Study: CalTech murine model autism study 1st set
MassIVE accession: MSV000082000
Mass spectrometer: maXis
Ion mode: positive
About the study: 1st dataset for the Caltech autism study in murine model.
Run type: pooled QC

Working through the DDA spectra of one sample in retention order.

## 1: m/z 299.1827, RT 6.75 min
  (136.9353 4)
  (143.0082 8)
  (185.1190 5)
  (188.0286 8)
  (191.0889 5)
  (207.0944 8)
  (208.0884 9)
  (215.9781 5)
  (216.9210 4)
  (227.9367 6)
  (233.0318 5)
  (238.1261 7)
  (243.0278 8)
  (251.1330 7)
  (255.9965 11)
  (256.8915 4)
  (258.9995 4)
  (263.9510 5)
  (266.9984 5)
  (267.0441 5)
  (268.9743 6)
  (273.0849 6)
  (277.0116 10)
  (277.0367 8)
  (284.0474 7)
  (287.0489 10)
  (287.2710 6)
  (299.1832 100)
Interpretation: Unassigned.

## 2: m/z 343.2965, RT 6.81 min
  (84.9562 2)
  (85.0296 2)
  (131.0016 3)
  (132.1018 2)
  (135.1151 2)
  (163.0738 3)
  (174.9808 2)
  (182.9948 2)
  (183.1735 2)
  (199.0698 3)
  (200.0103 1)
  (223.0907 2)
  (226.9570 1)
  (240.2331 100) [C15H30NO+]
  (241.1915 2)
  (241.2384 19)
  (246.0169 2)
  (258.9014 2)
  (270.8494 1)
  (277.1867 2)
  (278.9268 3)
  (279.9781 2)
  (288.9626 2)
  (299.0564 2)
  (304.2306 2)
  (338.0072 2)
  (341.1155 5)
  (343.2939 28) [C19H39N2O3+ (precursor)]
Interpretation: Composition C19H39N2O3+; not identified further. Class: Carboxylic acids and derivatives. (p = 0.99)

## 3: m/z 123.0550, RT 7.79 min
  (80.0493 10) [C5H6N+]
  (102.9487 2)
  (105.0679 2)
  (113.9647 2)
  (123.0546 100) [C6H7N2O+ (precursor)]
Interpretation: Ion C6H7N2O+, likely [M+H]+ of C6H6N2O; structure open. (p = 0.98).
Ranked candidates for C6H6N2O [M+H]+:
32% Nicotinamide, NC(=O)c1cccnc1
8% Isonicotinamide, NC(=O)c1ccncc1
5% 4H-pyrrolo[1,2-e][1,2,5]oxadiazine, C1=NOc2cccn2C1
55% something else

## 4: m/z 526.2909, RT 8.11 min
  (81.0712 6)
  (107.9672 7)
  (117.0702 6) [C9H9+]
  (147.1138 7)
  (162.1406 7)
  (302.2104 7) [C19H28NO2+]
  (312.9020 6)
  (327.7753 7)
  (329.8687 6)
  (342.9077 9)
  (354.2809 6)
  (360.9286 8)
  (385.2709 100)
  (386.2391 7)
  (386.2990 12)
  (433.8561 10)
  (433.9564 7)
  (452.0179 8)
  (466.8129 6)
  (467.9476 6)
  (499.0051 9)
  (499.9331 6)
  (504.1032 9)
  (508.2650 8)
  (511.8098 7)
  (522.7173 6)
  (524.2597 8)
  (526.2932 24) [C27H45NO7P+ (precursor)]
Interpretation: Lipid: LPE 22:6 (C27H44NO7P, [M+H]+).

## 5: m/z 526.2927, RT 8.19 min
  (129.0683 2) [C10H9+]
  (130.0763 2)
  (142.0288 2)
  (145.1028 2)
  (150.0055 1)
  (159.1131 2)
  (173.0186 5)
  (173.1329 2) [C13H17+]
  (175.1555 2)
  (184.0701 3)
  (198.0574 3)
  (216.0704 2)
  (293.2274 2) [C22H29+]
  (311.2367 2) [C22H31O+]
  (354.2792 4) [C24H36NO+]
  (385.2027 2)
  (385.2719 41) [C25H37O3+]
  (386.2742 7)
  (441.8242 2)
  (478.4190 2)
  (481.2341 6) [C25H38O7P+]
  (482.2345 3)
  (485.2239 2)
  (486.2520 2)
  (508.2812 23) [C27H43NO6P+]
  (509.2830 5)
  (524.2736 12)
  (526.2917 100) [C27H45NO7P+ (precursor)]
Interpretation: Composition C27H45NO7P+; not identified further. Class: Glycerophospholipids. (p = 1.00)

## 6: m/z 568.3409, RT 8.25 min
  (86.0944 2)
  (88.0374 1)
  (104.1079 16)
  (105.1133 2)
  (106.0500 1)
  (117.0707 1)
  (124.9998 5) [C2H6O4P+]
  (129.0724 2)
  (131.0835 1)
  (145.0994 1)
  (163.0127 1)
  (166.1143 1)
  (184.0738 37)
  (185.0767 3)
  (260.0566 1)
  (262.8445 1)
  (293.2221 2) [C15H34O3P+]
  (311.2434 2)
  (385.2728 5)
  (463.0442 1)
  (481.2309 1)
  (507.2415 2)
  (536.9670 1)
  (550.3333 5)
  (551.3432 1)
  (566.2775 1)
  (566.3203 8)
  (568.3406 100) [C30H51NO7P+ (precursor)]
Interpretation: LPC 22:6, C30H50NO7P, [M+H]+; lysophosphatidylcholine by its class-specific fragments.

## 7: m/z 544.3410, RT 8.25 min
  (103.9003 2)
  (104.1071 31) [C5H14NO+]
  (128.0604 3)
  (184.0721 64) [C5H15NO4P+]
  (186.0793 3)
  (196.8531 2)
  (258.1103 5)
  (282.0403 2)
  (288.2510 2)
  (324.7850 3)
  (339.9113 2)
  (361.2695 7)
  (392.1115 4)
  (410.2622 4)
  (424.4495 3)
  (434.7521 3)
  (444.7902 2)
  (445.9128 2)
  (472.5707 3)
  (480.0171 3)
  (480.9653 3)
  (498.4377 2)
  (510.5291 3)
  (510.9963 3)
  (515.0479 4)
  (526.3209 10)
  (542.3239 5)
  (544.3399 100) [C28H51NO7P+ (precursor)]
Interpretation: [M+H]+ of LPC 20:4, C28H50NO7P (rule-based lipid annotation).

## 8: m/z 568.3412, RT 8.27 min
  (81.0716 10)
  (86.0964 7) [C5H12N+]
  (104.1053 30)
  (106.0508 7)
  (121.1004 5) [C9H13+]
  (124.9983 11) [C2H6O4P+]
  (166.0669 6)
  (177.0937 4)
  (184.0741 44) [C12H10NO+]
  (226.1260 4)
  (242.0231 4)
  (311.2339 5)
  (385.2705 14)
  (386.0022 4)
  (386.2725 7)
  (420.9801 4)
  (431.7807 4)
  (432.3814 4) [C28H50NO2+]
  (432.4258 4)
  (452.7884 5)
  (455.2649 4)
  (491.9081 4)
  (492.2291 4)
  (519.9719 4)
  (550.3373 5)
  (552.2549 4)
  (566.3239 9)
  (568.3394 100) [C30H51NO7P+ (precursor)]
Interpretation: [M+H]+ of LPC 22:6, C30H50NO7P (rule-based lipid annotation).

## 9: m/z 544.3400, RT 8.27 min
  (104.1059 38) [C5H14NO+]
  (105.1103 9)
  (107.0842 9) [C8H11+]
  (184.0738 74)
  (248.8815 9)
  (269.9934 9)
  (292.9639 10)
  (298.9729 11)
  (355.9972 10)
  (359.1726 9)
  (362.2789 10) [C19H41NO3P+]
  (366.3802 10)
  (369.7859 10)
  (377.3892 12)
  (386.2785 11) [C21H41NO3P+]
  (400.2360 9) [C21H37O5P+•]
  (412.8448 12)
  (413.3402 9)
  (435.2125 10)
  (440.7842 9)
  (443.7169 12)
  (458.8477 10)
  (478.9310 11)
  (480.2791 9)
  (483.2615 10)
  (498.4738 11)
  (523.0804 10)
  (544.3420 100) [C28H51NO7P+ (precursor)]
Interpretation: lysophosphatidylcholine; LPC 20:4; C28H50NO7P; [M+H]+.

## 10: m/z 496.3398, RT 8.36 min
  (87.0976 5)
  (178.9398 5)
  (184.0724 100) [C5H15NO4P+]
  (185.0713 11)
  (186.0733 3)
  (223.8722 3)
  (294.7855 3)
  (296.9561 3)
  (313.2719 5) [C19H37O3+]
  (321.8021 6)
  (330.9162 3)
  (377.7566 4)
  (405.3202 4)
  (423.1741 6)
  (430.0363 3)
  (436.9969 4)
  (442.9489 3)
  (443.4521 4)
  (444.7182 4)
  (447.3459 4)
  (448.1986 4)
  (450.9586 4)
  (460.8974 4)
  (464.5253 4)
  (470.9788 3)
  (472.0354 3)
  (473.5633 4)
  (496.3379 83) [C24H51NO7P+ (precursor)]
Interpretation: Composition C24H51NO7P+; not identified further. Class: Glycerophospholipids. (p = 0.99)

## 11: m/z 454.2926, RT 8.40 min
  (88.0371 10)
  (98.9863 10)
  (125.0917 10)
  (147.1177 11)
  (203.1451 10)
  (214.8504 8)
  (216.0669 11)
  (240.2352 8)
  (282.2730 22)
  (286.9547 9)
  (295.0047 8)
  (313.2758 90)
  (314.2784 31)
  (315.0294 9)
  (315.2791 14)
  (316.8167 9)
  (328.9162 11)
  (333.3532 8)
  (360.8316 10)
  (364.8819 10)
  (389.0236 11)
  (393.2467 32)
  (408.0283 9)
  (410.9277 10)
  (429.8844 11)
  (436.2829 34) [C21H43NO6P+]
  (437.2789 12)
  (454.2939 100) [C21H45NO7P+ (precursor)]
Interpretation: Fragments are those of a lysophosphatidylethanolamine. Mass fits LPE 16:0, C21H44NO7P, as [M+H]+.

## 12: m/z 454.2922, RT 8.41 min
  (139.1414 2)
  (155.0082 3)
  (198.0565 2)
  (216.0664 3)
  (239.2355 2)
  (244.8477 2)
  (282.2808 15)
  (313.2744 83) [C19H37O3+]
  (313.9342 3)
  (314.2748 24)
  (325.9547 2)
  (331.2262 2)
  (352.9366 3)
  (356.2814 2)
  (393.2382 4) [C19H38O6P+]
  (394.2400 2)
  (394.9070 3)
  (397.9943 2)
  (401.0427 2)
  (401.1821 2)
  (403.7524 3)
  (414.1761 2)
  (415.2720 2)
  (423.5064 2)
  (436.2823 39) [C21H43NO6P+]
  (437.2541 3)
  (437.2859 13)
  (454.2914 100) [C21H45NO7P+ (precursor)]
Interpretation: Fragments are those of a lysophosphatidylethanolamine. Mass fits LPE 16:0, C21H44NO7P, as [M+H]+.

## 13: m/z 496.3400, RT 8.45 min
  (86.0951 1)
  (104.1065 19) [C5H14NO+]
  (105.1107 1)
  (124.9991 4) [C2H6O4P+]
  (184.0728 44) [C5H15NO4P+]
  (185.0766 3)
  (258.1157 1)
  (313.2712 1)
  (464.5285 1)
  (478.3281 2) [C24H49NO6P+]
  (479.3327 1)
  (496.3391 100) [C24H51NO7P+ (precursor)]
Interpretation: lysophosphatidylcholine; LPC 16:0; C24H50NO7P; [M+H]+.

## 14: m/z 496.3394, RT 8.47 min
  (86.0962 2) [C5H12N+]
  (104.1067 15) [C5H14NO+]
  (105.1101 1)
  (125.0003 5) [C2H6O4P+]
  (166.0635 1)
  (184.0734 43) [C5H15NO4P+]
  (185.0781 3)
  (258.1100 1)
  (313.2755 2)
  (478.3289 3) [C24H49NO6P+]
  (479.3354 1)
  (496.3400 100) [C24H51NO7P+ (precursor)]
Interpretation: [M+H]+ of LPC 16:0, C24H50NO7P (rule-based lipid annotation).

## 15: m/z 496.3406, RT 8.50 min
  (86.0971 3) [C5H12N+]
  (103.9580 1)
  (104.1075 15) [C5H14NO+]
  (105.1134 2)
  (125.0000 7) [C2H6O4P+]
  (136.9304 1)
  (166.0680 1)
  (174.8754 1)
  (183.8383 1)
  (184.0743 47) [C12H10NO+]
  (185.0746 3)
  (239.2412 1)
  (258.1172 1)
  (278.8634 1)
  (313.2729 4) [C19H37O3+]
  (319.1510 1)
  (384.9206 1)
  (400.0541 1)
  (404.9856 1)
  (407.8450 1)
  (442.2431 1)
  (453.1651 1)
  (478.3234 3)
  (479.3253 1)
  (480.2248 1)
  (480.2655 1)
  (480.9557 1)
  (496.3404 100) [C24H51NO7P+ (precursor)]
Interpretation: Lipid: LPC 16:0 (C24H50NO7P, [M+H]+).

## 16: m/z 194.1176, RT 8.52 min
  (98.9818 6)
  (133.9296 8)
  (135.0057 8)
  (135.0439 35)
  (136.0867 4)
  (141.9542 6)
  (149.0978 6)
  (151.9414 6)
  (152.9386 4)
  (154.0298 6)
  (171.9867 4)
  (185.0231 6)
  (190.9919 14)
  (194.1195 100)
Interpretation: No confident match or formula.

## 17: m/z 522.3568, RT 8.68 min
  (99.9768 2)
  (104.1078 20)
  (184.0726 59) [C5H15NO4P+]
  (186.0752 3)
  (258.1073 2)
  (261.0188 2)
  (263.2381 2)
  (269.7889 2)
  (288.9819 2)
  (298.8246 3)
  (315.8023 2)
  (339.2858 5) [C21H39O3+]
  (352.3934 2)
  (358.8734 2)
  (363.7437 2)
  (390.2352 2)
  (402.9998 2)
  (419.7832 3)
  (424.9141 2)
  (457.9533 2)
  (458.7607 2)
  (461.1935 3)
  (462.7986 2)
  (481.7584 3)
  (487.8082 2)
  (491.4209 2)
  (504.3471 3)
  (522.3531 100) [C26H53NO7P+ (precursor)]
Interpretation: [M+H]+ of LPC 18:1, C26H52NO7P (rule-based lipid annotation). Double-bond position and branching are not determined.

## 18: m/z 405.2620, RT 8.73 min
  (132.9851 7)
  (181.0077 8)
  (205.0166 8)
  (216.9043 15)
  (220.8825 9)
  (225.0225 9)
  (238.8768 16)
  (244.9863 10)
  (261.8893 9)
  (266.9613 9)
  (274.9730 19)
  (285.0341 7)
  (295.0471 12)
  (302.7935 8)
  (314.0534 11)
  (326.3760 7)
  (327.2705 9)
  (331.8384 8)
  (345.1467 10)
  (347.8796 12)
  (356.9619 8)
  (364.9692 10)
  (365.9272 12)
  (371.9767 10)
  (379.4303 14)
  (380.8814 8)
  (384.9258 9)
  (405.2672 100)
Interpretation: Unassigned.

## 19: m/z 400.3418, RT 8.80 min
  (85.0286 19) [C4H5O2+]
  (101.0984 6)
  (133.9684 5)
  (135.9656 6)
  (144.1002 9) [C7H14NO2+]
  (145.0485 8) [C6H9O4+]
  (185.9204 6)
  (199.0755 5)
  (200.0194 7)
  (252.8694 9)
  (293.2218 6)
  (295.0494 6)
  (297.7472 6)
  (298.8878 5)
  (299.1606 48)
  (306.8356 5)
  (316.9342 8)
  (319.1683 6)
  (337.0658 5)
  (339.6549 8)
  (341.2697 13) [C20H37O4+]
  (367.4223 6)
  (376.7427 9)
  (378.8898 9)
  (383.1166 8)
  (385.1988 6)
  (398.7543 7)
  (400.3399 100) [C23H46NO4+ (precursor)]
Interpretation: Lipid: CAR 16:0 (C23H45NO4, [M+H]+).

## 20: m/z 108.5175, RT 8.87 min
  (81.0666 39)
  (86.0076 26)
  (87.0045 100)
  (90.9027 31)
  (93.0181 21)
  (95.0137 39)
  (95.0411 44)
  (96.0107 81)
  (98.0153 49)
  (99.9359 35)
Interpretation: No confident match or formula.

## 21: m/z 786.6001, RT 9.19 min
  (92.9359 3)
  (120.9631 2)
  (125.0034 5)
  (151.1474 2)
  (184.0732 100) [C5H15NO4P+]
  (185.0860 7)
  (185.8875 2)
  (325.6909 3)
  (326.9352 2)
  (400.9544 2)
  (427.3409 2)
  (478.9592 2)
  (502.3286 2)
  (502.3534 3)
  (528.8882 2)
  (577.0566 3)
  (593.9148 3)
  (599.4910 2)
  (605.5383 2)
  (649.5161 2)
  (688.0460 2)
  (689.2454 3)
  (700.0070 3)
  (722.4395 2)
  (732.4639 2)
  (783.5354 3)
  (784.5821 5)
  (786.5923 24) [C44H85NO8P+ (precursor)]
Interpretation: PC 36:2, C44H84NO8P, [M+H]+; phosphatidylcholine by its class-specific fragments.

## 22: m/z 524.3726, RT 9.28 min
  (86.0961 1)
  (104.1073 14) [C5H14NO+]
  (105.1099 1)
  (124.9992 4) [C2H6O4P+]
  (184.0734 38) [C5H15NO4P+]
  (185.0774 2)
  (258.1070 1)
  (341.3077 2)
  (342.3144 1)
  (506.3607 4) [C26H53NO6P+]
  (507.3672 2)
  (521.3159 1)
  (524.3724 100) [C26H55NO7P+ (precursor)]
Interpretation: Lipid: LPC 18:0 (C26H54NO7P, [M+H]+).
